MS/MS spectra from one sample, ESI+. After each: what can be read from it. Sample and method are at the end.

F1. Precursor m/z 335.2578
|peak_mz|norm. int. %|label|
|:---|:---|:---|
|335.258|8|C21H35O3+ (precursor)|
|317.211|10||
|303.232|100|C20H31O2+|
|289.216|7|C19H29O2+|
|275.237|19|C19H31O+|
|177.127|9|C12H17O+|
|175.148|8|C13H19+|
|175.112|4|C12H15O+|
|173.132|5|C13H17+|
|163.112|19|C11H15O+|
|161.132|8|C12H17+|
|159.117|7|C12H15+|
|151.112|11|C10H15O+|
|149.132|6|C11H17+|
|149.096|11|C10H13O+|
|147.117|17|C11H15+|
|145.101|8||
|137.096|6|C9H13O+|
|135.117|17|C10H15+|
|135.081|5|C9H11O+|
|133.101|14||
|131.086|5||
|123.081|6||
|121.101|13||
|119.086|12|C9H11+|
|109.101|12|C8H13+|
|109.065|5|C7H9O+|
|107.086|14|C8H11+|
|105.070|8|C8H9+|
|97.065|5|C6H9O+|
|95.086|14|C7H11+|
|93.070|11|C7H9+|
|91.055|6|C7H7+|
|83.086|4|C6H11+|
|81.070|12|C6H9+|
|79.055|6|C6H7+|
Assignment: Ion C21H35O3+, likely [M+H]+ of C21H34O3; structure open. RT 617 s.

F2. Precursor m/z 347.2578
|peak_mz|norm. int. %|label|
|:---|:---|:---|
|347.258|100|C22H35O3+ (precursor)|
|329.247|18|C22H33O2+|
|187.148|5|C14H19+|
|177.128|5|C12H17O+|
|175.148|7|C13H19+|
|173.133|7|C13H17+|
|171.117|5|C13H15+|
|163.148|6|C12H19+|
|163.112|28|C11H15O+|
|161.133|8|C12H17+|
|159.117|9|C12H15+|
|151.112|7|C10H15O+|
|149.132|6|C11H17+|
|149.096|61|C10H13O+|
|147.117|10|C11H15+|
|145.101|11||
|137.096|4|C9H13O+|
|135.117|11|C10H15+|
|135.081|8|C9H11O+|
|133.101|13||
|131.086|11||
|123.117|5|C9H15+|
|123.081|5||
|121.101|21||
|119.086|13|C9H11+|
|117.070|4|C9H9+|
|109.101|14|C8H13+|
|109.065|6|C7H9O+|
|107.086|14|C8H11+|
|105.070|11|C8H9+|
|95.086|23|C7H11+|
|93.070|17|C7H9+|
|91.055|10|C7H7+|
|83.086|4|C6H11+|
|81.070|18|C6H9+|
|79.055|10|C6H7+|
Assignment: Ion formula C22H35O3+; adduct and structure open. RT 619 s.

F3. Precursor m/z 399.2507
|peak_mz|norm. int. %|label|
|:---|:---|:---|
|399.250|12|C18H40O7P+ (precursor)|
|381.317|3||
|335.258|3||
|299.162|37|C12H28O6P+|
|296.295|3||
|243.099|3|C8H20O6P+|
|225.089|2|C8H18O5P+|
|199.073|100|C6H16O5P+|
|159.117|3||
|147.117|3||
|145.101|3||
|143.010|17|C2H8O5P+|
|133.101|3||
|125.000|6|C2H6O4P+|
|121.101|3||
|119.086|3||
|109.101|4||
|107.086|4||
|105.070|3||
|101.096|25|C6H13O+|
|98.985|19|H4O4P+|
|95.086|4||
|93.070|3||
|83.086|25|C6H11+|
|81.070|4||
Assignment: Tentative: Tri(butoxyethyl)phosphate (C18H39O7P, [M+H]+), CCCCOCCOP(=O)(OCCOCCCC)OCCOCCCC, or a close isomer. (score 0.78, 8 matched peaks). RT 621 s.

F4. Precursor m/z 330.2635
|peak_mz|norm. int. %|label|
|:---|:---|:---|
|330.263|4|C18H36NO4+ (precursor)|
|312.253|31|C18H34NO3+|
|266.248|3|C17H32NO+|
|237.221|7|C16H29O+|
|219.211|10|C16H27+|
|163.148|6|C12H19+|
|149.132|8|C11H17+|
|137.132|3|C10H17+|
|135.117|12|C10H15+|
|123.117|7|C9H15+|
|121.101|15||
|111.117|5|C8H15+|
|109.101|8|C8H13+|
|107.086|7|C8H11+|
|97.102|14|C7H13+|
|97.065|4|C6H9O+|
|95.086|10|C7H11+|
|93.070|6|C7H9+|
|83.086|13|C6H11+|
|81.070|15|C6H9+|
|79.055|4|C6H7+|
|76.040|100|C2H6NO2+|
Assignment: [M+H]+, C18H35NO4, CCCCCCCCCCCCCC(O)CC(=O)NCC(=O)O, 3-hydroxyhexadecanoyl glycine [level 2] Chain, branch and double-bond positions are not determined. RT 618 s.

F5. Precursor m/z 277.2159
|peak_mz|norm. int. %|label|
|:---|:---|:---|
|277.216|44|C18H29O2+ (precursor)|
|259.206|26|C18H27O+|
|241.195|16|C18H25+|
|231.210|12|C17H27+|
|201.164|17|C15H21+|
|185.133|11||
|175.148|10|C13H19+|
|175.112|14|C12H15O+|
|163.112|10|C11H15O+|
|161.132|13|C12H17+|
|161.096|17|C11H13O+|
|159.117|16|C12H15+|
|157.101|11||
|149.132|21|C11H17+|
|149.096|12|C10H13O+|
|147.117|22|C11H15+|
|145.101|17||
|143.086|11|C11H11+|
|137.060|100|C8H9O2+|
|135.117|19|C10H15+|
|135.081|12|C9H11O+|
|133.101|25||
|131.086|14||
|121.101|25||
|119.086|22|C9H11+|
|111.044|18|C6H7O2+|
|109.102|26|C8H13+|
|109.065|20|C7H9O+|
|107.086|34|C8H11+|
|105.070|22|C8H9+|
|99.044|18|C5H7O2+|
|95.086|33|C7H11+|
|93.070|32|C7H9+|
|91.055|14|C7H7+|
|81.070|38|C6H9+|
|79.055|17|C6H7+|
Assignment: Ion formula C18H29O2+; adduct and structure open. RT 584 s.

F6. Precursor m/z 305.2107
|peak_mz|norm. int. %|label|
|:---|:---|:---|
|305.211|10|C19H29O3+ (precursor)|
|277.216|3||
|259.205|6|C18H27O+|
|245.153|3||
|241.195|3||
|231.211|4|C17H27+|
|189.127|3||
|179.107|3||
|175.148|3||
|175.112|6|C12H15O+|
|163.112|4||
|161.132|5|C12H17+|
|161.096|6|C11H13O+|
|159.117|4||
|151.075|3||
|149.133|4|C11H17+|
|149.096|4||
|147.117|7|C11H15+|
|145.101|3||
|137.060|100|C8H9O2+|
|135.117|3||
|135.080|3||
|133.101|5||
|125.060|4|C7H9O2+|
|123.081|3||
|121.101|5||
|119.086|5|C9H11+|
|111.044|12|C6H7O2+|
|109.101|6|C8H13+|
|109.065|8|C7H9O+|
|107.086|6|C8H11+|
|105.070|3||
|95.086|11|C7H11+|
|93.070|5|C7H9+|
|81.070|16|C6H9+|
|79.055|4||
Assignment: Ion formula C19H29O3+; adduct and structure open. RT 593 s.

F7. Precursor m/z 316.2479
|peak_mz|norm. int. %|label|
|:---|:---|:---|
|316.248|3|C17H34NO4+ (precursor)|
|298.237|29|C17H32NO3+|
|252.232|3||
|223.205|6|C15H27O+|
|205.195|10|C15H25+|
|149.132|16|C11H17+|
|135.117|15|C10H15+|
|123.117|8|C9H15+|
|121.101|14||
|111.117|5|C8H15+|
|111.081|2||
|109.101|13|C8H13+|
|107.086|8|C8H11+|
|97.102|11|C7H13+|
|97.065|5|C6H9O+|
|95.086|11|C7H11+|
|93.070|7|C7H9+|
|83.086|15|C6H11+|
|81.070|11|C6H9+|
|79.055|3||
|76.040|100|C2H6NO2+|
Assignment: Ion formula C17H34NO4+; adduct and structure open. Likely class: Carboxylic acids and derivatives. RT 602 s.

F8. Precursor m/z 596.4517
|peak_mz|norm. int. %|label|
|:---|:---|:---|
|596.452|100|C34H62NO7+ (precursor)|
|578.442|35|C34H60NO6+|
|560.431|27|C34H58NO5+|
|542.421|11|C34H56NO4+|
|518.420|3|C32H56NO4+|
|500.410|5|C32H54NO3+|
|312.217|12|C17H30NO4+|
|294.206|8|C17H28NO3+|
|284.222|4|C16H30NO3+|
|266.211|4|C16H28NO2+|
|252.196|4|C15H26NO2+|
|240.159|3|C13H22NO3+|
|210.149|4|C12H20NO2+|
|196.133|3|C11H18NO2+|
|175.148|3|C13H19+|
|161.133|2|C12H17+|
|159.117|2|C12H15+|
|156.102|24|C8H14NO2+|
|147.117|5|C11H15+|
|145.101|2||
|138.091|5|C8H12NO+|
|135.117|3|C10H15+|
|133.101|4||
|123.117|3|C9H15+|
|123.081|2||
|121.101|4||
|119.086|4|C9H11+|
|111.081|8|C7H11O+|
|109.102|4|C8H13+|
|107.086|5|C8H11+|
|105.070|3|C8H9+|
|96.081|6|C6H10N+|
|95.086|8|C7H11+|
|93.070|4|C7H9+|
|85.065|2|C5H9O+|
|81.070|5|C6H9+|
Assignment: Ion formula C34H62NO7+; adduct and structure open. RT 591 s.

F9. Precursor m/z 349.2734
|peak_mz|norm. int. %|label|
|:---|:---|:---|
|331.263|100|C22H35O2+|
|303.268|26|C21H35O+|
|285.257|2||
|191.143|2||
|177.127|3||
|175.148|5|C13H19+|
|173.132|3||
|163.112|14|C11H15O+|
|161.132|7|C12H17+|
|159.117|3||
|151.112|7|C10H15O+|
|149.132|3||
|149.096|5|C10H13O+|
|147.117|13|C11H15+|
|145.101|3||
|137.096|3||
|135.117|9|C10H15+|
|135.080|2||
|133.101|8||
|123.081|3||
|121.101|7||
|119.086|6|C9H11+|
|109.101|8|C8H13+|
|107.086|6|C8H11+|
|105.070|3||
|97.102|2||
|95.086|6|C7H11+|
|93.070|4||
|83.086|3||
|81.070|5|C6H9+|
Assignment: Ion formula C22H37O3+; adduct and structure open. RT 608 s.
Ranked candidates for C22H36O3 [M+H]+: CC=Cc1oc(CCCCCCCCCCCCC(=O)O)c(C)c1C (in silico) 6%; CCCC=Cc1oc(CCCCCCCCCCC(=O)O)c(C)c1C 6%; none of these 88%

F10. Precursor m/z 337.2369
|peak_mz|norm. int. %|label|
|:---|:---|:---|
|337.237|100|C20H33O4+ (precursor)|
|319.227|35|C20H31O3+|
|301.216|2|C20H29O2+|
|291.231|2|C19H31O2+|
|277.217|1||
|263.201|2||
|217.143|3||
|165.091|1|C10H13O2+|
|163.112|3|C11H15O+|
|159.117|2|C12H15+|
|153.127|5|C10H17O+|
|151.112|4|C10H15O+|
|149.096|9|C10H13O+|
|147.117|2|C11H15+|
|145.101|3||
|139.112|2|C9H15O+|
|137.096|5|C9H13O+|
|135.117|12|C10H15+|
|133.101|3||
|131.086|2||
|123.081|2||
|121.101|4||
|119.086|3|C9H11+|
|111.081|2|C7H11O+|
|109.101|5|C8H13+|
|109.065|2|C7H9O+|
|107.086|6|C8H11+|
|105.070|2|C8H9+|
|97.065|4|C6H9O+|
|95.086|6|C7H11+|
|93.070|6|C7H9+|
|91.055|2|C7H7+|
|85.065|1||
|83.086|2|C6H11+|
|81.070|5|C6H9+|
|79.055|3|C6H7+|
Assignment: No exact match. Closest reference: FA 18:2;O3 ([M+H-2H2O]+ 293.2111), shifted by +44.0262 (+C2H4O). Ion formula C20H33O4+. Treat the relationship as a lead only. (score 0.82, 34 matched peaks). RT 593 s.

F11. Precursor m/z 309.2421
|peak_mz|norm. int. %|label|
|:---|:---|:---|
|309.242|100|C19H33O3+ (precursor)|
|291.232|34|C19H31O2+|
|291.196|15||
|235.169|4|C15H23O2+|
|193.159|9|C13H21O+|
|193.122|12|C12H17O2+|
|175.148|5|C13H19+|
|165.127|12|C11H17O+|
|165.091|5|C10H13O2+|
|161.133|5|C12H17+|
|151.112|4|C10H15O+|
|149.132|6|C11H17+|
|147.117|6|C11H15+|
|137.060|4|C8H9O2+|
|135.117|6|C10H15+|
|133.101|6||
|131.086|4||
|123.117|4|C9H15+|
|123.081|6||
|121.101|9||
|119.086|8|C9H11+|
|109.101|10|C8H13+|
|109.065|6|C7H9O+|
|107.086|15|C8H11+|
|105.070|7|C8H9+|
|99.081|7|C6H11O+|
|98.985|8||
|97.102|6|C7H13+|
|97.065|4|C6H9O+|
|95.086|16|C7H11+|
|95.050|4|C6H7O+|
|93.070|15|C7H9+|
|91.055|4|C7H7+|
|83.086|6|C6H11+|
|81.070|16|C6H9+|
|79.055|6|C6H7+|
Assignment: Ion formula C19H33O3+; adduct and structure open. RT 609 s.

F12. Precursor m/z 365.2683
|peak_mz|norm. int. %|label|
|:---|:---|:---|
|347.258|35|C22H35O3+|
|329.247|9|C22H33O2+|
|291.231|8|C19H31O2+|
|231.174|5|C16H23O+|
|213.164|6||
|205.159|6|C14H21O+|
|187.148|9|C14H19+|
|177.127|8|C12H17O+|
|169.122|7|C10H17O2+|
|163.112|17|C11H15O+|
|161.132|5|C12H17+|
|159.117|11|C12H15+|
|155.107|11|C9H15O2+|
|151.112|8|C10H15O+|
|149.096|12|C10H13O+|
|147.117|8|C11H15+|
|145.101|10||
|137.096|6|C9H13O+|
|135.117|6|C10H15+|
|133.101|7||
|131.086|7||
|127.075|42|C7H11O2+|
|125.096|94|C8H13O+|
|123.081|100||
|121.101|8||
|119.086|7|C9H11+|
|111.081|6|C7H11O+|
|109.101|30|C8H13+|
|109.065|8|C7H9O+|
|107.086|19|C8H11+|
|105.070|13|C8H9+|
|95.086|10|C7H11+|
|93.070|8|C7H9+|
|85.065|16|C5H9O+|
|81.070|12|C6H9+|
|79.055|6|C6H7+|
Assignment: Ion formula C22H37O4+; adduct and structure open. RT 593 s.

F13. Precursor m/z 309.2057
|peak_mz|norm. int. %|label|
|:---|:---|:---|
|295.190|28|C17H27O4+|
|291.196|5|C18H27O3+|
|277.180|55|C17H25O3+|
|249.185|15|C16H25O2+|
|231.174|17|C16H23O+|
|213.164|6|C16H21+|
|203.179|11|C15H23+|
|179.107|4||
|175.112|7|C12H15O+|
|165.091|4||
|163.112|6|C11H15O+|
|161.132|5|C12H17+|
|161.096|9|C11H13O+|
|149.096|8|C10H13O+|
|147.117|9|C11H15+|
|145.101|4||
|137.060|100|C8H9O2+|
|135.117|8|C10H15+|
|135.080|5|C9H11O+|
|133.101|7||
|131.086|4||
|125.060|5|C7H9O2+|
|123.117|4|C9H15+|
|123.081|8||
|121.101|8||
|119.086|6|C9H11+|
|111.044|13|C6H7O2+|
|109.101|7|C8H13+|
|109.065|6|C7H9O+|
|107.086|8|C8H11+|
|105.070|5|C8H9+|
|101.060|4|C5H9O2+|
|95.086|11|C7H11+|
|93.070|7|C7H9+|
|81.070|16|C6H9+|
|79.055|5|C6H7+|
Assignment: Ion formula C18H29O4+; adduct and structure open. RT 598 s.

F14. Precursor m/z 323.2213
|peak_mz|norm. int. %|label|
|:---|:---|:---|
|323.222|10|C19H31O4+ (precursor)|
|305.211|45|C19H29O3+|
|277.216|10|C18H29O2+|
|259.205|11|C18H27O+|
|241.195|5|C18H25+|
|231.210|6|C17H27+|
|193.122|3||
|189.127|3||
|179.107|4||
|175.148|3||
|175.112|6|C12H15O+|
|165.091|3||
|163.148|3||
|163.112|4|C11H15O+|
|161.132|5|C12H17+|
|161.096|6|C11H13O+|
|159.117|3||
|151.075|3||
|149.132|5|C11H17+|
|149.096|4||
|147.117|6|C11H15+|
|137.060|100|C8H9O2+|
|135.117|3||
|135.080|3||
|133.101|4||
|125.060|5|C7H9O2+|
|121.101|5||
|119.086|3||
|111.044|13|C6H7O2+|
|109.101|6|C8H13+|
|109.065|5|C7H9O+|
|107.086|4|C8H11+|
|95.086|9|C7H11+|
|93.070|3||
|81.070|11|C6H9+|
|79.055|3||
Assignment: Ion formula C19H31O4+; adduct and structure open. RT 586 s.

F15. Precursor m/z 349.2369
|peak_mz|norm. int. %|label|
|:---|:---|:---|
|331.223|21||
|291.195|32|C18H27O3+|
|273.185|13|C18H25O2+|
|219.138|39|C14H19O2+|
|207.138|32|C13H19O2+|
|201.127|14|C14H17O+|
|177.127|18|C12H17O+|
|171.117|15|C13H15+|
|165.127|19|C11H17O+|
|163.112|22|C11H15O+|
|161.132|19|C12H17+|
|159.117|21|C12H15+|
|155.107|19|C9H15O2+|
|151.112|15|C10H15O+|
|149.096|20|C10H13O+|
|147.117|30|C11H15+|
|145.101|26||
|137.096|16|C9H13O+|
|133.101|19||
|131.086|28||
|127.075|65|C7H11O2+|
|123.081|100||
|121.101|21||
|119.086|22|C9H11+|
|111.081|37|C7H11O+|
|109.101|37|C8H13+|
|109.065|36|C7H9O+|
|107.086|28|C8H11+|
|105.070|40|C8H9+|
|99.081|14|C6H11O+|
|95.086|27|C7H11+|
|93.070|28|C7H9+|
|91.055|15|C7H7+|
|81.070|24|C6H9+|
|81.034|22|C5H5O+|
|79.055|14|C6H7+|
Assignment: Ion formula C21H33O4+; adduct and structure open. RT 589 s.

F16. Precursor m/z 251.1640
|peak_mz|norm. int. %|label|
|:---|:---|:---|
|251.164|23|C15H23O3+ (precursor)|
|233.153|9|C15H21O2+|
|205.159|4||
|191.143|13|C13H19O+|
|173.132|7|C13H17+|
|167.070|100|C9H11O3+|
|145.101|2||
|131.086|2||
|125.060|5|C7H9O2+|
|121.101|3||
|121.065|70|C8H9O+|
|109.101|3||
|109.065|2||
|107.086|3||
|101.024|5|C4H5O3+|
|97.102|2||
|95.086|5|C7H11+|
|95.050|2||
|93.070|3||
|91.055|2||
|81.070|3||
Assignment: Ion formula C15H23O3+; adduct and structure open. RT 609 s.

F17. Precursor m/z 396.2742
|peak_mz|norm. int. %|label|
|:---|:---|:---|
|361.237|60|C22H33O4+|
|343.227|44|C22H31O3+|
|325.216|20|C22H29O2+|
|289.179|26||
|271.169|14||
|253.158|7||
|247.169|6|C16H23O2+|
|219.138|18|C14H19O2+|
|205.122|6|C13H17O2+|
|201.127|12|C14H17O+|
|183.117|16|C14H15+|
|179.107|7|C11H15O2+|
|177.127|9|C12H17O+|
|173.132|6|C13H17+|
|165.091|6|C10H13O2+|
|163.112|21|C11H15O+|
|161.132|7|C12H17+|
|159.117|9|C12H15+|
|155.106|6|C9H15O2+|
|149.096|8|C10H13O+|
|147.080|6|C10H11O+|
|145.101|9||
|137.096|8|C9H13O+|
|133.101|6||
|127.075|42|C7H11O2+|
|123.081|100||
|121.101|14||
|119.086|11|C9H11+|
|109.065|14|C7H9O+|
|107.086|11|C8H11+|
|105.070|23|C8H9+|
|95.086|19|C7H11+|
|93.070|12|C7H9+|
|81.070|7|C6H9+|
|81.034|8|C5H5O+|
|79.055|7|C6H7+|
Assignment: Ion C22H38NO5+, likely [M+NH4]+ of C22H34O5; structure open. RT 614 s.

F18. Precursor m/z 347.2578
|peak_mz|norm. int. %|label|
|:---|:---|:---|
|347.258|43|C22H35O3+ (precursor)|
|329.247|90|C22H33O2+|
|311.236|26||
|225.164|20||
|187.148|30|C14H19+|
|185.132|21|C14H17+|
|175.148|56|C13H19+|
|173.132|41|C13H17+|
|171.117|27|C13H15+|
|163.112|22|C11H15O+|
|161.132|39|C12H17+|
|159.117|40|C12H15+|
|157.101|22|C12H13+|
|153.091|19|C9H13O2+|
|149.132|20|C11H17+|
|149.096|39|C10H13O+|
|147.117|42|C11H15+|
|145.101|49||
|143.085|19|C11H11+|
|137.096|19|C9H13O+|
|135.117|43|C10H15+|
|135.080|40|C9H11O+|
|133.101|65||
|131.086|52||
|123.081|95||
|121.101|70||
|119.086|75|C9H11+|
|117.070|28|C9H9+|
|109.101|58|C8H13+|
|107.086|72|C8H11+|
|105.070|52|C8H9+|
|95.086|100|C7H11+|
|93.070|95|C7H9+|
|91.055|50|C7H7+|
|81.070|73|C6H9+|
|79.055|47|C6H7+|
Assignment: Ion formula C22H35O3+; adduct and structure open. RT 596 s.

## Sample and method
Source given for the study: environmental samples
Mass spectrometer: Q Exactive
Material: seawater dissolved organic matter
Setting: sea foam
Extract: PPL solid-phase extraction
Dataset: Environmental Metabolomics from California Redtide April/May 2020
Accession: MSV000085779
